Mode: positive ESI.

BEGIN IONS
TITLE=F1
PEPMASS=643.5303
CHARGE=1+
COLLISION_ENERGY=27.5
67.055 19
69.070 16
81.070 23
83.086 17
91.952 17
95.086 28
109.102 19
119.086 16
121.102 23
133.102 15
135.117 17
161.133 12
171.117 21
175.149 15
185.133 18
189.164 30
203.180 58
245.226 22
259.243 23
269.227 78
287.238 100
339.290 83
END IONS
Likely formula C41H70O5 ([M+H]+, ion C41H71O5+). Likely class: Glycerolipids. Estimated probability 0.97. RT 741 s.
Assigned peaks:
- 67.055 C5H7+
- 69.070 C5H9+
- 81.070 C6H9+
- 83.086 C6H11+
- 95.086 C7H11+
- 109.102 C8H13+
- 119.086 C9H11+
- 121.102 C9H13+
- 133.102 C10H13+
- 135.117 C10H15+
- 161.133 C12H17+
- 171.117 C13H15+
- 175.149 C13H19+
- 185.133 C14H17+
- 189.164 C14H21+
- 203.180 C15H23+
- 245.226 C18H29+
- 259.243 C19H31+
- 269.227 C20H29+
- 287.238 C20H31O+
- 339.290 C21H39O3+

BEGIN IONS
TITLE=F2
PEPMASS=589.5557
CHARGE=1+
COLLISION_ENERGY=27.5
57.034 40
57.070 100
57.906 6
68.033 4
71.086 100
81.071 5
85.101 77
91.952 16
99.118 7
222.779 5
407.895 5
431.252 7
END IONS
The ion is C39H73O3+. Estimated probability 0.96. RT 741 s.
Assigned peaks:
- 57.034 C3H5O+
- 57.070 C4H9+
- 71.086 C5H11+
- 81.071 C6H9+
- 85.101 C6H13+
- 99.118 C7H15+

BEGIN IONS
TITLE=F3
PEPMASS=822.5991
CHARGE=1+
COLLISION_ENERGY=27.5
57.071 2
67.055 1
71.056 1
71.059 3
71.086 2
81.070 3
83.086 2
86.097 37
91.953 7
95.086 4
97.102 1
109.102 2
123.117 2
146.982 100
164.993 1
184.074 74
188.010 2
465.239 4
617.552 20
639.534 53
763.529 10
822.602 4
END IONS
Ion formula probably C45H86NNaO8P+. RT 743 s.
Assigned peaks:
- 86.097 C5H12N+
- 146.982 C2H5NaO4P+
- 763.529 C42H77NaO8P+
- 822.602 C45H86NNaO8P+ (precursor)

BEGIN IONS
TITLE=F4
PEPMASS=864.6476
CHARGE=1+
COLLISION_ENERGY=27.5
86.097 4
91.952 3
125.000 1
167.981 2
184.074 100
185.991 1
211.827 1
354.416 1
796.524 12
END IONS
Level 3: PC 42:5 | C50H90NO8P | [M+H]+. RT 747 s.
Assigned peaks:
- 86.097 C5H12N+
- 184.074 C5H15NO4P+

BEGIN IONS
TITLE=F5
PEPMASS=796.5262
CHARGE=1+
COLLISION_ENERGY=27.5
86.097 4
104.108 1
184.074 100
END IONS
Lipid PC 34:2 (C42H80NO8P, [M+K]+); chains and positions are not fixed. Another ion of the same compound would help confirm this. Estimated probability 0.92. RT 750 s.
Assigned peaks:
- 86.097 C5H12N+

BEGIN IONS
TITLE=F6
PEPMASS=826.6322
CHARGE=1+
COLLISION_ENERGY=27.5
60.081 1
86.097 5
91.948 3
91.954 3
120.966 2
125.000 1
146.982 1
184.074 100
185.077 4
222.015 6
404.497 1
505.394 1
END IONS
The ion is C47H89NO8P+. Likely class: Glycerophospholipids. Estimated probability 0.99. RT 750 s.
Assigned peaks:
- 86.097 C5H12N+
- 184.074 C5H15NO4P+

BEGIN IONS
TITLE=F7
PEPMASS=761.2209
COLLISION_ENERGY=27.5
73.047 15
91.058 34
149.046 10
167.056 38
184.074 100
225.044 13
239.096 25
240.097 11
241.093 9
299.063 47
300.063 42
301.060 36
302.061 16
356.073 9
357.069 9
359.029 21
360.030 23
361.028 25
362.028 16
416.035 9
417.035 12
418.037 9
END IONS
Unknown. RT 753 s.

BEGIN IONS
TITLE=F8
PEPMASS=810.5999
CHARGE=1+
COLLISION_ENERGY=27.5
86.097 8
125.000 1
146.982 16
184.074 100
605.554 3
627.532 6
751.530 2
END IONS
The ion is C44H86NNaO8P+. Likely class: Glycerophospholipids. Estimated probability 0.95. RT 755 s.
Assigned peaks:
- 86.097 C5H12N+
- 146.982 C2H5NaO4P+

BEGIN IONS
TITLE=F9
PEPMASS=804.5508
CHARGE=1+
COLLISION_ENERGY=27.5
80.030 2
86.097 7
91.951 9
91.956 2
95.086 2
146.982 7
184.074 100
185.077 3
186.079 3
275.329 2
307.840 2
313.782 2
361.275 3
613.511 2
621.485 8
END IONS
Lipid PC 38:7 (C46H78NO8P, [M+H]+); chains and positions are not fixed. Estimated probability 0.91. RT 759 s.
Assigned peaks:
- 86.097 C5H12N+
- 184.074 C5H15NO4P+

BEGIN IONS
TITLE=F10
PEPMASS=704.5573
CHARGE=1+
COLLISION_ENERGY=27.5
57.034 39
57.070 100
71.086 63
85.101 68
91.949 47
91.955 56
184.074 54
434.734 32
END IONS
ether phosphatidylcholine; PC O-31:1; C39H78NO7P; [M+H]+. RT 759 s.
Assigned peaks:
- 57.034 C3H5O+
- 57.070 C4H9+
- 71.086 C5H11+
- 85.101 C6H13+
- 184.074 C5H15NO4P+

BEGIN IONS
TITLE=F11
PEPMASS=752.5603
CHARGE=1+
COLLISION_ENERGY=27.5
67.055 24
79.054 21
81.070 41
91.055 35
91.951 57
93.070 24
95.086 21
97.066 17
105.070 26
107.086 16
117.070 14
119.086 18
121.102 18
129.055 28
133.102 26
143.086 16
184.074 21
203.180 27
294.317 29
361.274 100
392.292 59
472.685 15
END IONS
The ion is C43H79NO7P+. Likely class: Glycerophospholipids. Estimated probability 0.99. RT 761 s.
Assigned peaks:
- 67.055 C5H7+
- 79.054 C6H7+
- 81.070 C6H9+
- 91.055 C7H7+
- 93.070 C7H9+
- 95.086 C7H11+
- 97.066 C6H9O+
- 105.070 C8H9+
- 107.086 C8H11+
- 117.070 C9H9+
- 119.086 C9H11+
- 121.102 C9H13+
- 129.055 C6H9O3+
- 133.102 C10H13+
- 143.086 C11H11+
- 184.074 C5H15NO4P+
- 203.180 C15H23+
- 294.317 C20H40N+
- 361.274 C23H37O3+
- 392.292 C20H43NO4P+

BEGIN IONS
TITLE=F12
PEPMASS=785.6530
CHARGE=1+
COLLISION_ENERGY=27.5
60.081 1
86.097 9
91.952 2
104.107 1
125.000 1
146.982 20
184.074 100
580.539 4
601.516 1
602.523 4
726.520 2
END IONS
Lipid SM 40:2;O2 (C45H89N2O6P, [M+H]+); chains and positions are not fixed. Estimated probability 0.94. RT 761 s.
Assigned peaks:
- 86.097 C5H12N+
- 184.074 C5H15NO4P+

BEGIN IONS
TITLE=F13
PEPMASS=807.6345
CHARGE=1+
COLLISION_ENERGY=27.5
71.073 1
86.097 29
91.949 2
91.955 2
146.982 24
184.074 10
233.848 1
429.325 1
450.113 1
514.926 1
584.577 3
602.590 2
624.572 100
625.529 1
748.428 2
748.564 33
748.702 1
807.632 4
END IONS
Lipid SM 40:2;O2 (C45H89N2O6P, [M+Na]+); chains and positions are not fixed. Estimated probability 0.93. RT 762 s.
Assigned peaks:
- 86.097 C5H12N+
- 146.982 C2H5NaO4P+
- 748.564 C42H80NNaO6P+
- 807.632 C45H89N2NaO6P+ (precursor)

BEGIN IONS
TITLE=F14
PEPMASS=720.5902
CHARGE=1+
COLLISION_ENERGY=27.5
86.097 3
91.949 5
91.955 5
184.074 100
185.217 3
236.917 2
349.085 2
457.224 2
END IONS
Level 3: PC O-32:0 | C40H82NO7P | [M+H]+. RT 764 s.
Assigned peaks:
- 184.074 C5H15NO4P+

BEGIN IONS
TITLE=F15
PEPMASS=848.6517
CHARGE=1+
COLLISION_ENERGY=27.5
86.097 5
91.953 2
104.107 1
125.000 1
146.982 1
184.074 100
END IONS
[M+H]+ of PC O-42:6, C50H90NO7P (rule-based lipid annotation). Only the total of carbons and double bonds is known. RT 767 s.
Assigned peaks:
- 86.097 C5H12N+
- 184.074 C5H15NO4P+

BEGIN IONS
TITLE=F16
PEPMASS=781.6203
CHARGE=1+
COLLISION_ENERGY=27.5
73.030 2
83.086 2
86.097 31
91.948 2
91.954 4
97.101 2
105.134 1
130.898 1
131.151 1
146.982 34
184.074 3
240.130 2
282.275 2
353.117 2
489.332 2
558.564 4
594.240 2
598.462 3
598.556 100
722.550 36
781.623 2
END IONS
Likely formula C43H87N2O6P ([M+Na]+, ion C43H87N2NaO6P+). Likely class: Sphingolipids. Estimated probability 0.96. RT 768 s.
Assigned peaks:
- 86.097 C5H12N+
- 146.982 C2H5NaO4P+
- 722.550 C40H78NNaO6P+
- 781.623 C43H87N2NaO6P+ (precursor)

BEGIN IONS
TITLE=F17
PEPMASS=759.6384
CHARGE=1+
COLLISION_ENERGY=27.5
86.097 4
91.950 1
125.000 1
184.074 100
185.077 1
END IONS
sphingomyelin; SM 38:1;O2; C43H87N2O6P; [M+H]+. Only the total of carbons and double bonds is known. RT 768 s.
Assigned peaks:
- 184.074 C5H15NO4P+

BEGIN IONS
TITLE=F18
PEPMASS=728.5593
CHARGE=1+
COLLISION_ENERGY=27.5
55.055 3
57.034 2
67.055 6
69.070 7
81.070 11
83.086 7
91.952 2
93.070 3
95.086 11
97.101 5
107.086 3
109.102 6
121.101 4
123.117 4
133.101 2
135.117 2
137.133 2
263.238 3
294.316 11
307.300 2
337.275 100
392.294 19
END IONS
The ion is C41H79NO7P+. Estimated probability 1.00. RT 770 s.
Assigned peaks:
- 67.055 C5H7+
- 69.070 C5H9+
- 81.070 C6H9+
- 83.086 C6H11+
- 95.086 C7H11+
- 97.101 C7H13+
- 109.102 C8H13+
- 294.316 C20H40N+
- 337.275 C21H37O3+

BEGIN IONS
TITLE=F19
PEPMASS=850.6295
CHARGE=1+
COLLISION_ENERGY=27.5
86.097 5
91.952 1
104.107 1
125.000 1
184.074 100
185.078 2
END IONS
The ion is C49H89NO8P+. Likely class: Glycerophospholipids. Estimated probability 0.93. RT 771 s.
Assigned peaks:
- 86.097 C5H12N+
- 184.074 C5H15NO4P+

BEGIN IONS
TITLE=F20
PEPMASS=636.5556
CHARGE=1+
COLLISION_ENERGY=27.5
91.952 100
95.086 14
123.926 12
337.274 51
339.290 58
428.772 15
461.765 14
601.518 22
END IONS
Lipid: DG 18:1_18:2 (C39H70O5, [M+NH4]+). RT 774 s.
Assigned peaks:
- 95.086 C7H11+
- 337.274 C21H37O3+
- 339.290 C21H39O3+
- 601.518 C39H69O4+

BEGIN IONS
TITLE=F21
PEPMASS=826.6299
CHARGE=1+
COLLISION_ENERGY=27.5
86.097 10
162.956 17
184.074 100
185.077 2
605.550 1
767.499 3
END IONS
Likely formula C47H88NO8P ([M+H]+, ion C47H89NO8P+). Likely class: Glycerophospholipids. Estimated probability 0.91. RT 775 s.
Assigned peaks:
- 86.097 C5H12N+
- 184.074 C5H15NO4P+

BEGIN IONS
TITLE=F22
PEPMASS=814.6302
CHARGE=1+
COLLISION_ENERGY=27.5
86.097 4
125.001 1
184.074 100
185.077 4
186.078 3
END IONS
Lipid: PC 38:2 (C46H88NO8P, [M+H]+). RT 777 s.
Assigned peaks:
- 184.074 C5H15NO4P+

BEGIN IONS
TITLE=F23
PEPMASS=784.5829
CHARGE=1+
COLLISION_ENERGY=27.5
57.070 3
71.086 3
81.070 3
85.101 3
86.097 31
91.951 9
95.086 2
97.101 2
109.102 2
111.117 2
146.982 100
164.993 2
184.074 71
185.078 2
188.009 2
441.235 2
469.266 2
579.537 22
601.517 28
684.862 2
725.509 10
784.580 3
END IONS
C42H84NO8P, [M+Na]+: PC 34:0 or an isomer (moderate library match). Compound class: phosphatidylcholine. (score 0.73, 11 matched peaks). RT 778 s.
Assigned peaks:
- 71.086 C5H11+
- 81.070 C6H9+
- 85.101 C6H13+
- 86.097 C5H12N+
- 95.086 C7H11+
- 97.101 C7H13+
- 109.102 C8H13+
- 146.982 C2H5NaO4P+
- 784.580 C42H84NNaO8P+ (precursor)

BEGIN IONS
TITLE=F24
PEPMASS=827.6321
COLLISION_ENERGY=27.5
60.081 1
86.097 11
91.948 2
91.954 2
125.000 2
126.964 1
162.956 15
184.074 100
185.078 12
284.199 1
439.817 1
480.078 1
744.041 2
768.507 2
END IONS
Not annotated. RT 778 s.

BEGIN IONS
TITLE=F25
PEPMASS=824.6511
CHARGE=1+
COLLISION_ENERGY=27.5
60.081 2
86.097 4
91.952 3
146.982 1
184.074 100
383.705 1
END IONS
ether phosphatidylcholine; PC O-40:4; C48H90NO7P; [M+H]+. RT 778 s.
Assigned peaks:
- 184.074 C5H15NO4P+

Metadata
Sample origin: Mus musculus
MS platform: Thermo Q Exactive Orbitrap
Material: blood plasma
Treatment: vehicle
Medium: high-fat diet
Run details: chromatography: Reversed phase; Thermo Acclaim C30 (150 x 2.1mm,3um); diet: HFD; sample source: Plasma
Data set: Diet modulates the protective effects of dimethyl fumarate mediated by the immunometabolic neutrophil receptor HCA2 - Lipidomics
Accession: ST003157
